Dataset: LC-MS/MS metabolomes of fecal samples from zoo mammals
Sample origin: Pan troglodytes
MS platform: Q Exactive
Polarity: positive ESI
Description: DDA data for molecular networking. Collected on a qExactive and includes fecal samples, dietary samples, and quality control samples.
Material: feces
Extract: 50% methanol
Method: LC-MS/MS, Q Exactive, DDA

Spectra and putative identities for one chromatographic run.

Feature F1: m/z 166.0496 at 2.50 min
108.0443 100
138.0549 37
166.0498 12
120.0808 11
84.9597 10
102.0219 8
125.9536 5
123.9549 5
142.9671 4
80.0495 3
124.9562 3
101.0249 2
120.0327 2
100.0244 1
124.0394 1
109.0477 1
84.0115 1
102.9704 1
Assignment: Ion formula C8H8NO3+; adduct and structure open. May be an in-source fragment. Confidence 0.93.
Assigned peaks: m/z 166.0498 C8H8NO3+ precursor | m/z 138.0549 C7H8NO2+ (CO lost) | m/z 108.0443 C6H6NO+ (C2H2O2 lost)

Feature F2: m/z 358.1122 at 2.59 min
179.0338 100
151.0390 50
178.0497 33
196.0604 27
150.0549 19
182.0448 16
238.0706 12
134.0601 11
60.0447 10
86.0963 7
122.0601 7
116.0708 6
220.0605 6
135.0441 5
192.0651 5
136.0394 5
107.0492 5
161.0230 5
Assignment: Ion formula C15H20NO9+; adduct and structure open. Class: Carboxylic acids and derivatives. Confidence 1.00.
Assigned peaks: m/z 238.0706 C11H12NO5+ (C4H8O4 lost) | m/z 220.0605 C11H10NO4+ (C4H10O5 lost) | m/z 196.0604 C9H10NO4+ (C6H10O5 lost) | m/z 192.0651 C10H10NO3+ (C5H10O6 lost) | m/z 182.0448 C8H8NO4+ (C7H12O5 lost) | m/z 179.0338 C9H7O4+ (C6H13NO5 lost) | m/z 178.0497 C9H8NO3+ (C6H12O6 lost) | m/z 161.0230 C9H5O3+ (C6H15NO6 lost) | m/z 151.0390 C8H7O3+ | m/z 150.0549 C8H8NO2+ | m/z 136.0394 C7H6NO2+ | m/z 135.0441 C8H7O2+ | m/z 134.0601 C8H8NO+ | m/z 122.0601 C7H8NO+ | m/z 116.0708 C5H10NO2+ | m/z 107.0492 C7H7O+ | m/z 86.0963 C5H12N+ | m/z 60.0447 C2H6NO+

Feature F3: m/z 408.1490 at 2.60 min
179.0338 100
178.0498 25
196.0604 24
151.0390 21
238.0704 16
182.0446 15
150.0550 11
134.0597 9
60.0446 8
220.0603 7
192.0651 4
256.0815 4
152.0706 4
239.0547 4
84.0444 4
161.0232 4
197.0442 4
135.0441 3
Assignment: Ion formula C16H26NO11+; adduct and structure open. Confidence 0.99.
Assigned peaks: m/z 256.0815 C11H14NO6+ (C5H12O5 lost) | m/z 220.0603 C11H10NO4+ (C5H16O7 lost) | m/z 196.0604 C9H10NO4+ | m/z 192.0651 C10H10NO3+ | m/z 182.0446 C8H8NO4+ | m/z 179.0338 C9H7O4+ | m/z 178.0498 C9H8NO3+ | m/z 152.0706 C8H10NO2+ | m/z 151.0390 C8H7O3+ | m/z 150.0550 C8H8NO2+ | m/z 134.0597 C8H8NO+ | m/z 60.0446 C2H6NO+

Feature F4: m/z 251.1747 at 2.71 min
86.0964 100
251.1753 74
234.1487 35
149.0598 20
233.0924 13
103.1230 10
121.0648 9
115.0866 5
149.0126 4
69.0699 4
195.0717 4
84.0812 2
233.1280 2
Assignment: C14H23N2O2+; most likely C14H22N2O2 as [M+H]+. No structure assigned. Confidence 0.95.
Assigned peaks: m/z 251.1753 C14H23N2O2+ precursor | m/z 234.1487 C14H20NO2+ (NH3 lost) | m/z 149.0598 C9H9O2+ (C5H14N2 lost) | m/z 121.0648 C8H9O+ (C6H14N2O lost) | m/z 115.0866 C5H11N2O+ (C9H12O lost) | m/z 103.1230 C5H15N2+ (C9H8O2 lost) | m/z 86.0964 C5H12N+ (C9H11NO2 lost) | m/z 69.0699 C5H9+ (C9H14N2O2 lost)
Possible structures for C14H22N2O2 [M+H]+ (probability): NCCCCCNC(=O)CCc1ccccc1O (in silico) 0.14 | NCCCCCNC(=O)CCc1ccc(O)cc1 (in silico) 0.07 | something else 0.79

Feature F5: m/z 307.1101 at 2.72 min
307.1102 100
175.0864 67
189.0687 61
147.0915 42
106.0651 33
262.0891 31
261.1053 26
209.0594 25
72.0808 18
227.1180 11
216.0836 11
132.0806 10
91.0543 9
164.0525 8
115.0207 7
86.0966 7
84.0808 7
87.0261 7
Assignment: Tentative composition C15H19N2O3S+. Confidence 0.76.
Assigned peaks: m/z 307.1102 C15H19N2O3S+ precursor | m/z 262.0891 C14H16NO2S+ (CH3NO lost) | m/z 261.1053 C14H17N2OS+ (CH2O2 lost) | m/z 227.1180 C14H15N2O+ (CH4O2S lost) | m/z 216.0836 C13H14NS+ (C2H5NO3 lost) | m/z 209.0594 C14H9O2+ (CH10N2OS lost) | m/z 189.0687 C7H13N2O2S+ (C8H6O lost) | m/z 175.0864 C10H11N2O+ (C5H8O2S lost) | m/z 164.0525 C9H10NS+ (C6H9NO3 lost) | m/z 147.0915 C9H11N2+ (C6H8O3S lost) | m/z 132.0806 C9H10N+ (C6H9NO3S lost) | m/z 115.0207 C5H7OS+ (C10H12N2O2 lost) | m/z 106.0651 C7H8N+ | m/z 91.0543 C7H7+ | m/z 87.0261 C4H7S+ | m/z 86.0966 C5H12N+ | m/z 84.0808 C5H10N+ | m/z 72.0808 C4H10N+

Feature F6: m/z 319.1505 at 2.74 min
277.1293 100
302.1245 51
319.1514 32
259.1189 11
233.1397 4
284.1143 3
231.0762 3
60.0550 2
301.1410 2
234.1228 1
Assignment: Tentative composition C14H19N6O3+. Confidence 0.77.
Assigned peaks: m/z 319.1514 C14H19N6O3+ precursor | m/z 302.1245 C14H16N5O3+ (NH3 lost) | m/z 277.1293 C13H17N4O3+ (CH2N2 lost) | m/z 259.1189 C13H15N4O2+ (CH4N2O lost)

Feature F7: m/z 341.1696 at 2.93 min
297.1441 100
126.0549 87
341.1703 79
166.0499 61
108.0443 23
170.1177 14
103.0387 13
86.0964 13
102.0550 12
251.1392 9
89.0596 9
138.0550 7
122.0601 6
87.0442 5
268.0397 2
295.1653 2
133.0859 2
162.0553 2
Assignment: Ion formula C16H25N2O6+; adduct and structure open. Confidence 0.96.
Assigned peaks: m/z 341.1703 C16H25N2O6+ precursor | m/z 297.1441 C14H21N2O5+ (C2H4O lost) | m/z 251.1392 C13H19N2O3+ (C3H6O3 lost) | m/z 170.1177 C9H16NO2+ (C7H9NO4 lost) | m/z 166.0499 C8H8NO3+ (C8H17NO3 lost) | m/z 138.0550 C7H8NO2+ | m/z 126.0549 C6H8NO2+ | m/z 122.0601 C7H8NO+ | m/z 108.0443 C6H6NO+ | m/z 103.0387 C4H7O3+ | m/z 102.0550 C4H8NO2+ | m/z 89.0596 C4H9O2+ | m/z 87.0442 C4H7O2+ | m/z 86.0964 C5H12N+

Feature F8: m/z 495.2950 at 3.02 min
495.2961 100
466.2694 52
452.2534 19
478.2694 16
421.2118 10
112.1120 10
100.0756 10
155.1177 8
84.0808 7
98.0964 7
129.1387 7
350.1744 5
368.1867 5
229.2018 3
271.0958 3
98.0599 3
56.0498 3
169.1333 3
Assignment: C28H39N4O4+; most likely C28H38N4O4 as [M+H]+. No structure assigned. Confidence 0.91.
Assigned peaks: m/z 495.2961 C28H39N4O4+ precursor | m/z 478.2694 C28H36N3O4+ (NH3 lost) | m/z 466.2694 C27H36N3O4+ (CH3N lost) | m/z 452.2534 C26H34N3O4+ (C2H5N lost) | m/z 421.2118 C25H29N2O4+ (C3H10N2 lost) | m/z 350.1744 C22H24NO3+ (C6H15N3O lost) | m/z 271.0958 C16H15O4+ | m/z 229.2018 C11H25N4O+ | m/z 169.1333 C9H17N2O+ | m/z 155.1177 C8H15N2O+ | m/z 129.1387 C7H17N2+ | m/z 112.1120 C7H14N+ | m/z 100.0756 C5H10NO+ | m/z 98.0964 C6H12N+ | m/z 98.0599 C5H8NO+ | m/z 84.0808 C5H10N+ | m/z 56.0498 C3H6N+
Possible structures for C28H38N4O4 [M+H]+ (probability): O=C1CC2NCCCNCCCCN(CCCN1)C(=O)CCc1ccc(O)c(c1)Oc1ccc2cc1 (in silico) 0.11 | O=C1CC(c2ccc(O)cc2)NCCCNCCCCN(C(=O)C=Cc2ccc(O)cc2)CCCN1 0.04 | O=C1CC2NCCCNCCCCN(CCCN1)C(=O)C(Cc1ccc(O)cc1)c1cc2ccc1O (in silico) 0.03 | something else 0.82

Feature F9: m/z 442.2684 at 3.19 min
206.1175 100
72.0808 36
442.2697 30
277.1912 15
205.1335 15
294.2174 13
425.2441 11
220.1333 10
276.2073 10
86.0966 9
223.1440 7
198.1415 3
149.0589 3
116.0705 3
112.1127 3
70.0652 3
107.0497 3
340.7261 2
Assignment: C25H36N3O4+; most likely C25H35N3O4 as [M+H]+. No structure assigned. Confidence 0.94.
Assigned peaks: m/z 442.2697 C25H36N3O4+ precursor | m/z 425.2441 C25H33N2O4+ (NH3 lost) | m/z 294.2174 C16H28N3O2+ (C9H8O2 lost) | m/z 277.1912 C16H25N2O2+ (C9H11NO2 lost) | m/z 276.2073 C16H26N3O+ (C9H10O3 lost) | m/z 223.1440 C12H19N2O2+ | m/z 220.1333 C13H18NO2+ | m/z 206.1175 C12H16NO2+ | m/z 205.1335 C12H17N2O+ | m/z 86.0966 C5H12N+ | m/z 72.0808 C4H10N+
Possible structures for C25H35N3O4 [M+H]+ (probability): NCCCCN(CCCNC(=O)CCc1ccc(O)cc1)C(=O)CCc1ccc(O)cc1 (in silico) 0.17 | O=C(CCc1ccc(O)cc1)NCCCCNCCCNC(=O)CCc1ccc(O)cc1 (in silico) 0.03 | something else 0.80

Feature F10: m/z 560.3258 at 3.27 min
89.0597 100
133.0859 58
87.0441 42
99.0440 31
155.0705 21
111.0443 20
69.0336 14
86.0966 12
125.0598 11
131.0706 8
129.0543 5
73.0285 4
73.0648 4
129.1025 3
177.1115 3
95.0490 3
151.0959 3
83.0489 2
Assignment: C24H50NO13+; most likely C24H46O13 as [M+NH4]+. No structure assigned. Confidence 0.97.
Assigned peaks: m/z 155.0705 C8H11O3+ | m/z 133.0859 C6H13O3+ | m/z 131.0706 C6H11O3+ | m/z 129.0543 C6H9O3+ | m/z 125.0598 C7H9O2+ | m/z 111.0443 C6H7O2+ | m/z 99.0440 C5H7O2+ | m/z 89.0597 C4H9O2+ | m/z 87.0441 C4H7O2+ | m/z 73.0285 C3H5O2+ | m/z 69.0336 C4H5O+

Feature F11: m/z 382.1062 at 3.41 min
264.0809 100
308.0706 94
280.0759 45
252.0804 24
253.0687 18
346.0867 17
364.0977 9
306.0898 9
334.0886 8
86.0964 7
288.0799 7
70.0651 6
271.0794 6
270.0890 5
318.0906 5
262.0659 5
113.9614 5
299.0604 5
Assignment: Precursor ion composition C24H16NO4+; no structure assigned.
Assigned peaks: m/z 364.0977 C24H14NO3+ (H2O lost) | m/z 318.0906 C23H12NO+ (CH2O2 + H2O lost) | m/z 252.0804 C19H10N+ (C5H6O4 lost)

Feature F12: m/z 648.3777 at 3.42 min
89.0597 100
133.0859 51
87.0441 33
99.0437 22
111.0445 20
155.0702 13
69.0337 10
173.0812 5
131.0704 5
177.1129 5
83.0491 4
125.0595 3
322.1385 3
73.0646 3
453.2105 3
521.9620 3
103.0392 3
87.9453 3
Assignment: C28H58NO15+; most likely C28H54O15 as [M+NH4]+. No structure assigned. Confidence 0.93.
Assigned peaks: m/z 177.1129 C8H17O4+ | m/z 173.0812 C8H13O4+ | m/z 155.0702 C8H11O3+ | m/z 133.0859 C6H13O3+ | m/z 131.0704 C6H11O3+ | m/z 111.0445 C6H7O2+ | m/z 99.0437 C5H7O2+ | m/z 89.0597 C4H9O2+ | m/z 87.0441 C4H7O2+ | m/z 69.0337 C4H5O+
Possible structures for C28H54O15 [M+NH4]+ (probability): OCCOCCOCCOCCOCCOCCOC1COC2C(OCCOCCOCCOCCOCCO)COC12 (in silico) 0.14 | something else 0.86

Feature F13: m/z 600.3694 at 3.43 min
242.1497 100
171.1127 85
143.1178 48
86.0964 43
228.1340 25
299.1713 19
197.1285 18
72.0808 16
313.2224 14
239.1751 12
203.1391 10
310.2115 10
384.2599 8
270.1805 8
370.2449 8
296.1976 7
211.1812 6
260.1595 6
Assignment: C27H50N7O8+; most likely C27H49N7O8 as [M+H]+. No structure assigned. Confidence 0.93.
Assigned peaks: m/z 370.2449 C17H32N5O4+ | m/z 310.2115 C16H28N3O3+ | m/z 299.1713 C13H23N4O4+ | m/z 296.1976 C15H26N3O3+ | m/z 270.1805 C13H24N3O3+ | m/z 260.1595 C11H22N3O4+ | m/z 242.1497 C11H20N3O3+ | m/z 239.1751 C13H23N2O2+ | m/z 228.1340 C10H18N3O3+ | m/z 211.1812 C12H23N2O+ | m/z 203.1391 C9H19N2O3+ | m/z 197.1285 C10H17N2O2+ | m/z 171.1127 C8H15N2O2+ | m/z 143.1178 C7H15N2O+ | m/z 86.0964 C5H12N+ | m/z 72.0808 C4H10N+

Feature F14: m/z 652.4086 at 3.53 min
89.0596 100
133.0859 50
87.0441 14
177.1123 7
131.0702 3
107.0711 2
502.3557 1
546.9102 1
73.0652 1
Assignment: [M+NH4]+ of C28H58O15. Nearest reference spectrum HO-PEG14-OH, OCCOCCOCCOCCOCCOCCOCCOCCOCCOCCOCCOCCOCCOCCO; the fit is partial, so an isomer is as likely.
Assigned peaks: m/z 177.1123 C8H17O4+ | m/z 133.0859 C6H13O3+ | m/z 131.0702 C6H11O3+ | m/z 89.0596 C4H9O2+ | m/z 87.0441 C4H7O2+ | m/z 73.0652 C4H9O+

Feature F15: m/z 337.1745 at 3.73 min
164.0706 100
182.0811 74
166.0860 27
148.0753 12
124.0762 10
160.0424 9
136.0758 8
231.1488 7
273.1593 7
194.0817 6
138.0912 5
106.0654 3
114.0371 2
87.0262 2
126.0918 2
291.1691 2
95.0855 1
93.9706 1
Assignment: C17H25N2O5+; most likely C17H24N2O5 as [M+H]+. No structure assigned. Confidence 0.78.
Assigned peaks: m/z 273.1593 C16H21N2O2+ (CH2O2 + H2O lost) | m/z 231.1488 C14H19N2O+ (C3H6O4 lost) | m/z 194.0817 C10H12NO3+ (C7H13NO2 lost) | m/z 182.0811 C9H12NO3+ (C8H13NO2 lost) | m/z 166.0860 C9H12NO2+ (C8H13NO3 lost) | m/z 164.0706 C9H10NO2+ (C8H15NO3 lost) | m/z 148.0753 C9H10NO+ (C8H15NO4 lost) | m/z 138.0912 C8H12NO+ (C9H13NO4 lost) | m/z 136.0758 C8H10NO+ | m/z 124.0762 C7H10NO+

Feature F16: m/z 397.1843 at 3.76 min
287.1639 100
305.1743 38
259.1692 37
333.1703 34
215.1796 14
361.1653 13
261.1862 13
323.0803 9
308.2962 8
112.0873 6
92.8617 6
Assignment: C20H29O8+; most likely C20H28O8 as [M+H]+. No structure assigned. Confidence 0.92.
Assigned peaks: m/z 361.1653 C20H25O6+ (2 H2O lost) | m/z 333.1703 C19H25O5+ (CH2O2 + H2O lost) | m/z 305.1743 C18H25O4+ (C2H4O4 lost) | m/z 287.1639 C18H23O3+ (C2H6O5 lost) | m/z 259.1692 C17H23O2+ (C3H6O6 lost) | m/z 215.1796 C16H23+ (C4H6O8 lost)

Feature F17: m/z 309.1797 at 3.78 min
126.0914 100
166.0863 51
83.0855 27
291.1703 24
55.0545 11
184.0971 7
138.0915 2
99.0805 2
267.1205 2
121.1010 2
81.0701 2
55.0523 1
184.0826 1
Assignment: Best formula C16H24N2O4 as [M+H]+; not identified further.
Assigned peaks: m/z 291.1703 C16H23N2O3+ (H2O lost) | m/z 184.0971 C9H14NO3+ (C7H11NO lost) | m/z 166.0863 C9H12NO2+ (C7H13NO2 lost) | m/z 126.0914 C7H12NO+ (C9H13NO3 lost) | m/z 83.0855 C6H11+ | m/z 55.0545 C4H7+

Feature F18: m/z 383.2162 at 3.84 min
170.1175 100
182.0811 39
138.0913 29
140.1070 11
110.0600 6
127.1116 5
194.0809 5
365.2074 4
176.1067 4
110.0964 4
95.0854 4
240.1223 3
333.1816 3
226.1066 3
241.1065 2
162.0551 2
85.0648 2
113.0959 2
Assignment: C19H31N2O6+; most likely C19H30N2O6 as [M+H]+. No structure assigned. Confidence 0.77.
Assigned peaks: m/z 365.2074 C19H29N2O5+ (H2O lost) | m/z 194.0809 C10H12NO3+ (C9H19NO3 lost) | m/z 182.0811 C9H12NO3+ | m/z 176.1067 C11H14NO+ | m/z 170.1175 C9H16NO2+ | m/z 140.1070 C8H14NO+ | m/z 138.0913 C8H12NO+ | m/z 127.1116 C8H15O+ | m/z 110.0600 C6H8NO+

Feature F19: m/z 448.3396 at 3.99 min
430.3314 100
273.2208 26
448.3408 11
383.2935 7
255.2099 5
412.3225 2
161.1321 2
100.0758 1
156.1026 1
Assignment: Ion formula C27H46NO4+; adduct and structure open. Confidence 1.00.
Assigned peaks: m/z 448.3408 C27H46NO4+ precursor | m/z 430.3314 C27H44NO3+ (H2O lost) | m/z 383.2935 C26H39O2+ (CH7NO2 lost) | m/z 273.2208 C19H29O+ (C8H17NO3 lost) | m/z 255.2099 C19H27+ (C8H19NO4 lost)

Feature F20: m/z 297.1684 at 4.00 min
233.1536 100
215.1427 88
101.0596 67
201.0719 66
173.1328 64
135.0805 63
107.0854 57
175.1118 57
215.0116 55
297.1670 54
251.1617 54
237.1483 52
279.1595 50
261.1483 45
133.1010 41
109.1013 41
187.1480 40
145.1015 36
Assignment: Ion formula C16H25O5+; adduct and structure open. Confidence 0.99.
Assigned peaks: m/z 297.1670 C16H25O5+ precursor | m/z 279.1595 C16H23O4+ (H2O lost) | m/z 261.1483 C16H21O3+ (2 H2O lost) | m/z 237.1483 C14H21O3+ (C2H4O2 lost) | m/z 233.1536 C15H21O2+ (CH2O2 + H2O lost) | m/z 215.1427 C15H19O+ (CH6O4 lost) | m/z 187.1480 C14H19+ (C2H6O5 lost) | m/z 175.1118 C12H15O+ (C4H10O4 lost) | m/z 173.1328 C13H17+ (C3H8O5 lost) | m/z 145.1015 C11H13+ (C5H12O5 lost) | m/z 135.0805 C9H11O+ (C7H14O4 lost) | m/z 133.1010 C10H13+ (C6H12O5 lost) | m/z 109.1013 C8H13+ (C8H12O5 lost) | m/z 107.0854 C8H11+ (C8H14O5 lost) | m/z 101.0596 C5H9O2+ (C11H16O3 lost)
Possible structures for C16H24O5 [M+H]+ (probability): CC1CCC2C(C)C(=O)OC3OC4(C)CCC1C32COO4 0.07 | CCC1CC2CC(=O)OC3OC4(C)CCC(C1C)C23OO4 0.05 | CC1CCC2C(C)C(=O)OC3OC4(C)CCCC1C32OO4 0.04 | CC1CCC2C(C)(C)C(=O)OC3OC4(C)CCC1C32OO4 0.03 | 3,4-dimethyl-5-carboxybutyl-2-furanpentanoic acid, Cc1c(CCCCC(=O)O)oc(CCCCC(=O)O)c1C 0.03 | something else 0.78

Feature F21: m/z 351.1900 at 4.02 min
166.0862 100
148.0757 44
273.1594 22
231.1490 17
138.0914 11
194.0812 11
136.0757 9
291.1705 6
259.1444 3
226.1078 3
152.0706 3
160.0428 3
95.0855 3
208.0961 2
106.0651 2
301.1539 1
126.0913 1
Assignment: Tentative composition C18H27N2O5+. Confidence 0.64.
Assigned peaks: m/z 291.1705 C16H23N2O3+ (C2H4O2 lost) | m/z 273.1594 C16H21N2O2+ (C2H6O3 lost) | m/z 231.1490 C14H19N2O+ (C4H8O4 lost) | m/z 194.0812 C10H12NO3+ (C8H15NO2 lost) | m/z 166.0862 C9H12NO2+ (C9H15NO3 lost) | m/z 148.0757 C9H10NO+ | m/z 138.0914 C8H12NO+ | m/z 136.0757 C8H10NO+

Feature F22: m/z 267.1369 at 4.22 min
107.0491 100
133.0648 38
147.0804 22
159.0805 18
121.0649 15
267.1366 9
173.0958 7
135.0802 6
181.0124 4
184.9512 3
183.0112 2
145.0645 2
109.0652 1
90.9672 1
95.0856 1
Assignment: Ion formula C18H19O2+; adduct and structure open. Confidence 1.00.
Assigned peaks: m/z 267.1366 C18H19O2+ precursor | m/z 173.0958 C12H13O+ (C6H6O lost) | m/z 159.0805 C11H11O+ (C7H8O lost) | m/z 147.0804 C10H11O+ (C8H8O lost) | m/z 135.0802 C9H11O+ (C9H8O lost) | m/z 133.0648 C9H9O+ (C9H10O lost) | m/z 121.0649 C8H9O+ (C10H10O lost) | m/z 107.0491 C7H7O+ (C11H12O lost)

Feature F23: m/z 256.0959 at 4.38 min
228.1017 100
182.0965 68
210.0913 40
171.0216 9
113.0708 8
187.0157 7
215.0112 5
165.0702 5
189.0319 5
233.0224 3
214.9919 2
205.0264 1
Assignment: C15H14NO3+; most likely C15H13NO3 as [M+H]+. No structure assigned. Confidence 0.79.
Assigned peaks: m/z 228.1017 C14H14NO2+ (CO lost) | m/z 210.0913 C14H12NO+ (CH2O2 lost) | m/z 182.0965 C13H12N+ (C2H2O3 lost) | m/z 165.0702 C13H9+ (C2H5NO3 lost)
Possible structures for C15H13NO3 [M+H]+ (probability): O=Cc1ccc2n1C(Cc1ccccc1)C(=O)OC2 0.31 | something else 0.69

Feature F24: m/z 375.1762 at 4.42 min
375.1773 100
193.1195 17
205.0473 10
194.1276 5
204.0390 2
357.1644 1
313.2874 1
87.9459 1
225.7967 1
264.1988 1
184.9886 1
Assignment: C19H28NaO6+; most likely C19H28O6 as [M+Na]+. No structure assigned. Confidence 0.96.
Assigned peaks: m/z 375.1773 C19H28NaO6+ precursor | m/z 205.0473 C9H10NaO4+ (C10H18O2 lost) | m/z 204.0390 C9H9NaO4+• | m/z 193.1195 C10H18NaO2+ (C9H10O4 lost)
Possible structures for C19H28O6 [M+Na]+ (probability): COC(=O)c1ccc(OCC=C(C)CCC(O)C(C)(C)O)c(OC)c1 (in silico) 0.14 | something else 0.86

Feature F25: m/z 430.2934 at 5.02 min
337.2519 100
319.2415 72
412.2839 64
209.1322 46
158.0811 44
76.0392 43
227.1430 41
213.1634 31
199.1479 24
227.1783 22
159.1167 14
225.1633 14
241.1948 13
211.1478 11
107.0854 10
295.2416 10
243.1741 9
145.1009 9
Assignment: Ion formula C26H40NO4+; adduct and structure open. Class: Steroids and steroid derivatives. Confidence 1.00.
Assigned peaks: m/z 412.2839 C26H38NO3+ (H2O lost) | m/z 337.2519 C24H33O+ (C2H7NO3 lost) | m/z 319.2415 C24H31+ (C2H9NO4 lost) | m/z 295.2416 C22H31+ (C4H9NO4 lost) | m/z 243.1741 C17H23O+ (C9H17NO3 lost) | m/z 241.1948 C18H25+ (C8H15NO4 lost) | m/z 227.1430 C16H19O+ | m/z 225.1633 C17H21+ | m/z 213.1634 C16H21+ | m/z 211.1478 C16H19+ | m/z 209.1322 C16H17+ | m/z 199.1479 C15H19+ | m/z 159.1167 C12H15+ | m/z 158.0811 C7H12NO3+ | m/z 145.1009 C11H13+ | m/z 107.0854 C8H11+ | m/z 76.0392 C2H6NO2+

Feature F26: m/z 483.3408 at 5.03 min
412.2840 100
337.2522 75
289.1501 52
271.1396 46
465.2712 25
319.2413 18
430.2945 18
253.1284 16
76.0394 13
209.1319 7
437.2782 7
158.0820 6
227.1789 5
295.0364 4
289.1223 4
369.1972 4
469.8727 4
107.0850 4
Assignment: [M+NH4]+ of C26H43NO6: glycocholic acid, CC(CCC(=O)NCC(=O)O)C1CCC2C3C(O)CC4CC(O)CCC4(C)C3CC(O)C12C, or an isomer much like it. Confidence 0.99.
Assigned peaks: m/z 430.2945 C26H40NO4+ (2 H2O + NH3 lost) | m/z 412.2840 C26H38NO3+ (H9NO3 lost) | m/z 337.2522 C24H33O+ (C2H14N2O5 lost) | m/z 319.2413 C24H31+ (C2H16N2O6 lost) | m/z 227.1789 C17H23+ | m/z 209.1319 C16H17+ | m/z 158.0820 C7H12NO3+ | m/z 76.0394 C2H6NO2+
Possible structures for C26H43NO6 [M+NH4]+ (probability): glycocholic acid, CC(CCC(=O)NCC(=O)O)C1CCC2C3C(O)CC4CC(O)CCC4(C)C3CC(O)C12C 0.44 | CC(CCC(=O)NCC(=O)O)C1CCC2C3(O)CCC4CC(O)CCC4(C)C3CC(O)C12C 0.11 | CC(CCC(=O)NCC(=O)O)C1CCC2C3CC(O)C4C(O)CCCC4(C)C3CC(O)C12C 0.06 | CC(CCC(=O)NCC(=O)O)C1CCC2C3CC(O)C4CC(O)CCC4(C)C3CC(O)C12C 0.05 | glycohyocholic acid, CC(CCC(=O)NCC(=O)O)C1CCC2C3C(O)C(O)C4CC(O)CCC4(C)C3CCC12C 0.05 | something else 0.29

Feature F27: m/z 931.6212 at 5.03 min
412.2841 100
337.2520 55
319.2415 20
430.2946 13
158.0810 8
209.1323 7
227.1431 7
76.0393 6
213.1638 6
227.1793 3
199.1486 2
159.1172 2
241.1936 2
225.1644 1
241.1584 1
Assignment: Ion formula C52H87N2O12+; adduct and structure open. Class: Steroids and steroid derivatives. Confidence 1.00.
Assigned peaks: m/z 430.2946 C26H40NO4+ | m/z 412.2841 C26H38NO3+ | m/z 337.2520 C24H33O+ | m/z 319.2415 C24H31+ | m/z 227.1431 C16H19O+ | m/z 213.1638 C16H21+ | m/z 209.1323 C16H17+ | m/z 158.0810 C7H12NO3+ | m/z 76.0393 C2H6NO2+
Possible structures for C26H43NO6 [2M+H]+ (probability): glycocholic acid, CC(CCC(=O)NCC(=O)O)C1CCC2C3C(O)CC4CC(O)CCC4(C)C3CC(O)C12C 0.30 | CC(CCC(=O)NCC(=O)O)C1CCC2C3(O)CCC4CC(O)CCC4(C)C3CC(O)C12C 0.08 | glycohyocholic acid, CC(CCC(=O)NCC(=O)O)C1CCC2C3C(O)C(O)C4CC(O)CCC4(C)C3CCC12C 0.05 | something else 0.57

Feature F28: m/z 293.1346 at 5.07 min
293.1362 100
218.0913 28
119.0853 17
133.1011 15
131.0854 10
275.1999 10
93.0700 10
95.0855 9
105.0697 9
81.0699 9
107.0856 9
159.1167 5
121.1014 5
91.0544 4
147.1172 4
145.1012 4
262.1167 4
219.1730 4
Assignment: C14H22NaO5+; most likely C14H22O5 as [M+Na]+. No structure assigned. Confidence 0.92.
Assigned peaks: m/z 293.1362 C14H22NaO5+ precursor | m/z 262.1167 C13H19NaO4+• | m/z 218.0913 C11H15NaO3+• | m/z 159.1167 C12H15+ (C2H7NaO5 lost) | m/z 147.1172 C11H15+ (C3H7NaO5 lost) | m/z 145.1012 C11H13+ (C3H9NaO5 lost) | m/z 133.1011 C10H13+ (C4H9NaO5 lost) | m/z 131.0854 C10H11+ (C4H11NaO5 lost) | m/z 121.1014 C9H13+ (C5H9NaO5 lost) | m/z 119.0853 C9H11+ (C5H11NaO5 lost) | m/z 107.0856 C8H11+ (C6H11NaO5 lost) | m/z 105.0697 C8H9+ (C6H13NaO5 lost) | m/z 95.0855 C7H11+ (C7H11NaO5 lost) | m/z 93.0700 C7H9+ | m/z 91.0544 C7H7+ | m/z 81.0699 C6H9+

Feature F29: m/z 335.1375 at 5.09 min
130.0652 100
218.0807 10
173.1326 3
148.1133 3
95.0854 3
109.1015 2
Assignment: Best formula C20H18N2O3 as [M+H]+; not identified further.
Assigned peaks: m/z 218.0807 C12H12NO3+ (C8H7N lost) | m/z 130.0652 C9H8N+
